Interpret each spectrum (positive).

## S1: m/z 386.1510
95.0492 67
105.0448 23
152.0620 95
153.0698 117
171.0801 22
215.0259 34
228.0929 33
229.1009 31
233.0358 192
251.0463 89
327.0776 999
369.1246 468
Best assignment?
Ion C21H25NO4P+, likely [M+NH4]+ of C21H21O4P; structure open. Class: Organic phosphoric acids and derivatives. RT 486 s.
Peak assignments: 95.0492 C6H7O+; 153.0698 C12H9+; 233.0358 C12H10O3P+ (loss of C9H15NO); 251.0463 C12H12O4P+ (loss of C9H13N); 327.0776 C18H16O4P+ (loss of C3H9N); 369.1246 C21H22O4P+ (loss of NH3)
Ranked candidates for C21H21O4P [M+NH4]+: 2-Isopropylphenyl diphenyl phosphate, CC(C)c1ccccc1OP(=O)(Oc1ccccc1)Oc1ccccc1 (0.18); diphenyl (4-propan-2-ylphenyl) phosphate, CC(C)c1ccc(OP(=O)(Oc2ccccc2)Oc2ccccc2)cc1 (0.05); none of these (0.77)

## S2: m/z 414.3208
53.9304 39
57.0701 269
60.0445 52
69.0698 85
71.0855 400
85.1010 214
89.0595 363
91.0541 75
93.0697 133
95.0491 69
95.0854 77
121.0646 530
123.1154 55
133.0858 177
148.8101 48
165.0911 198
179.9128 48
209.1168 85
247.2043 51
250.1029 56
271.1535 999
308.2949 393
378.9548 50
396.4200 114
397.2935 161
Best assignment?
The ion is C23H44NO5+. RT 496 s.
Peak assignments: 57.0701 C4H9+; 69.0698 C5H9+; 71.0855 C5H11+; 85.1010 C6H13+; 91.0541 C7H7+; 93.0697 C7H9+; 95.0491 C6H7O+; 95.0854 C7H11+; 121.0646 C8H9O+; 165.0911 C10H13O2+; 209.1168 C12H17O3+; 271.1535 C14H23O5+ (loss of C9H21N); 308.2949 C20H38NO+ (loss of C3H6O4); 397.2935 C23H41O5+ (loss of NH3)

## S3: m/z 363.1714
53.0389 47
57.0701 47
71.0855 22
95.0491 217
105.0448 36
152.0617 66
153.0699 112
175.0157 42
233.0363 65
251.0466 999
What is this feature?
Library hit: 2-Ethylhexyl diphenyl phosphate; C20H27O4P; [M+H]+; CCCCC(CC)COP(=O)(Oc1ccccc1)Oc1ccccc1. Belongs to Organic acids and derivatives / Organic phosphoric acids and derivatives. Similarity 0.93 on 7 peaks. RT 505 s.
Peak assignments: 53.0389 C4H5+; 95.0491 C6H7O+ (piece *Oc1ccccc1); 153.0699 C12H9+; 175.0157 C6H8O4P+ (loss of C14H20); 233.0363 C12H10O3P+ (piece *P(=O)(Oc1ccccc1)Oc1ccccc1); 251.0466 C12H12O4P+ (piece *OP(=O)(Oc1ccccc1)Oc1ccccc1)

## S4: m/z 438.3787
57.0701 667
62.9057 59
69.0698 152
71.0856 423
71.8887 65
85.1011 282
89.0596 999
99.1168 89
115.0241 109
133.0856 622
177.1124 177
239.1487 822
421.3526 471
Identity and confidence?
Ion C23H52NO6+, likely [M+NH4]+ of C23H48O6; structure open. Class: Organooxygen compounds. RT 508 s.
Peak assignments: 57.0701 C4H9+; 69.0698 C5H9+; 71.0856 C5H11+; 85.1011 C6H13+; 99.1168 C7H15+; 239.1487 C10H23O6+ (loss of C13H29N); 421.3526 C23H49O6+ (loss of NH3)
Ranked candidates for C23H48O6 [M+NH4]+: 2-[2-[2-[2-(2-tridecoxyethoxy)ethoxy]ethoxy]ethoxy]ethanol, CCCCCCCCCCCCCOCCOCCOCCOCCOCCO (0.30); none of these (0.70)

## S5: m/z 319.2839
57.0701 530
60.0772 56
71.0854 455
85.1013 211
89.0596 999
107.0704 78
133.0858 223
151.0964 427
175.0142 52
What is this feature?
Neutral formula C18H38O4 ([M+H]+); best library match Triethylene Glycol Monododecyl Ether, SMILES CCCCCCCCCCCCOCCOCCOCCO. Branching and double-bond position are not determined by this spectrum. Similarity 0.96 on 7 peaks. RT 511 s.
Peak assignments: 57.0701 C4H9+; 71.0854 C5H11+; 85.1013 C6H13+; 107.0704 C4H11O3+; 151.0964 C6H15O4+ (loss of C12H24)

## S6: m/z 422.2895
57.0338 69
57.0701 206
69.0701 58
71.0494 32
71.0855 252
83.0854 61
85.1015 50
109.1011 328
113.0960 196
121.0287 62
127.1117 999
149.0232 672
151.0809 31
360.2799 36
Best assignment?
The ion is C24H40NO5+. RT 512 s.
Peak assignments: 57.0338 C3H5O+; 57.0701 C4H9+; 69.0701 C5H9+; 71.0855 C5H11+; 83.0854 C6H11+; 85.1015 C6H13+; 109.1011 C8H13+; 113.0960 C7H13O+; 121.0287 C7H5O2+; 127.1117 C8H15O+; 149.0232 C8H5O3+

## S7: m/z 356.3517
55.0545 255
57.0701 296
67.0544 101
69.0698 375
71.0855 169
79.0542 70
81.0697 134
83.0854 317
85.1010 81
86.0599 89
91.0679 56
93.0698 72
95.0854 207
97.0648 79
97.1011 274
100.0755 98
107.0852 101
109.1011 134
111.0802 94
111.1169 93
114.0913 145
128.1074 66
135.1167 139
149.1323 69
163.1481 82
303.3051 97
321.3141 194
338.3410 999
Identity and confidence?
The ion is C22H46NO2+. Class: Fatty Acyls. RT 516 s.
Peak assignments: 55.0545 C4H7+; 57.0701 C4H9+; 67.0544 C5H7+; 69.0698 C5H9+; 71.0855 C5H11+; 79.0542 C6H7+; 81.0697 C6H9+; 83.0854 C6H11+; 85.1010 C6H13+; 86.0599 C4H8NO+; 93.0698 C7H9+; 95.0854 C7H11+; 97.0648 C6H9O+; 97.1011 C7H13+; 100.0755 C5H10NO+; 107.0852 C8H11+; 109.1011 C8H13+; 111.0802 C7H11O+; 111.1169 C8H15+; 114.0913 C6H12NO+; 128.1074 C7H14NO+; 135.1167 C10H15+; 149.1323 C11H17+; 163.1481 C12H19+ (loss of C10H27NO2); 303.3051 C22H39+ (loss of 2 H2O + NH3); 321.3141 C22H41O+ (loss of H2O + NH3); 338.3410 C22H44NO+ (loss of H2O)

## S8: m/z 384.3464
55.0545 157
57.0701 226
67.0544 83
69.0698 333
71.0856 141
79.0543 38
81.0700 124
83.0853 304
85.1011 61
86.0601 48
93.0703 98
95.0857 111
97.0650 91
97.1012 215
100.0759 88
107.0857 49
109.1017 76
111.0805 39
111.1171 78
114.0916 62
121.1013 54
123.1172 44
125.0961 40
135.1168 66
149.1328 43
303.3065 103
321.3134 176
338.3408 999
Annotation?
Ion C23H46NO3+, likely [M+H]+ of C23H45NO3; structure open. Class: Fatty Acyls. RT 533 s.
Peak assignments: 55.0545 C4H7+; 57.0701 C4H9+; 67.0544 C5H7+; 69.0698 C5H9+; 71.0856 C5H11+; 81.0700 C6H9+; 83.0853 C6H11+; 85.1011 C6H13+; 86.0601 C4H8NO+; 93.0703 C7H9+; 95.0857 C7H11+; 97.0650 C6H9O+; 97.1012 C7H13+; 100.0759 C5H10NO+; 107.0857 C8H11+; 109.1017 C8H13+; 111.1171 C8H15+; 114.0916 C6H12NO+; 121.1013 C9H13+; 123.1172 C9H15+; 135.1168 C10H15+; 149.1328 C11H17+; 338.3408 C22H44NO+ (loss of CH2O2)

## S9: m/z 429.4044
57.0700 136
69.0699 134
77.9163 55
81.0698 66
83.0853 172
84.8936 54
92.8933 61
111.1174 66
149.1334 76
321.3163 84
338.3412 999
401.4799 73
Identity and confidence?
The ion is C25H53N2O3+. RT 534 s.
Peak assignments: 57.0700 C4H9+; 69.0699 C5H9+; 81.0698 C6H9+; 83.0853 C6H11+; 111.1174 C8H15+; 321.3163 C22H41O+ (loss of C3H12N2O2); 338.3412 C22H44NO+ (loss of C3H9NO2)

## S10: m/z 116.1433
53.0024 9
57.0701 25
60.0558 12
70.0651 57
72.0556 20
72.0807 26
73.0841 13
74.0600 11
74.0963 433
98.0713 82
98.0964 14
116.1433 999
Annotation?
Ion C7H18N+, likely [M+H]+ of C7H17N; structure open. Class: Organonitrogen compounds. RT 539 s.
Peak assignments: 57.0701 C4H9+ (loss of C3H9N); 72.0807 C4H10N+ (loss of C3H8); 74.0963 C4H12N+ (loss of C3H6); 116.1433 C7H18N+ (precursor)
Ranked candidates for C7H17N [M+H]+: N,N-diethylpropan-2-amine, CCN(CC)C(C)C (0.10); CCCN(CC)CC (0.06); none of these (0.84)

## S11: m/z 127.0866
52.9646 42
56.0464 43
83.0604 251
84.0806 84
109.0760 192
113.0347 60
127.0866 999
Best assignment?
Ion C6H11N2O+, likely [M+H]+ of C6H10N2O; structure open. Class: Azoles. RT 558 s.
Peak assignments: 83.0604 C4H7N2+ (loss of C2H4O); 84.0806 C5H10N+ (loss of HNCO); 109.0760 C6H9N2+ (loss of H2O); 127.0866 C6H11N2O+ (precursor)
Ranked candidates: 2-(3-methylimidazol-3-ium-1-yl)ethanol, C[n+]1ccn(CCO)c1 as [M]+ (0.13); 2-(4-methylpyrazol-1-yl)ethanol, Cc1cnn(CCO)c1 as [M+H]+ (0.11); 2-(5-methylpyrazol-1-yl)ethanol, Cc1ccnn1CCO as [M+H]+ (0.07); none of these (0.69)

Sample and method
Instrument: Q Exactive
Run type: blank
Project: BAAT knockout mouse metabolome
Keywords: Mouse, bile acid, BAAT
Accession: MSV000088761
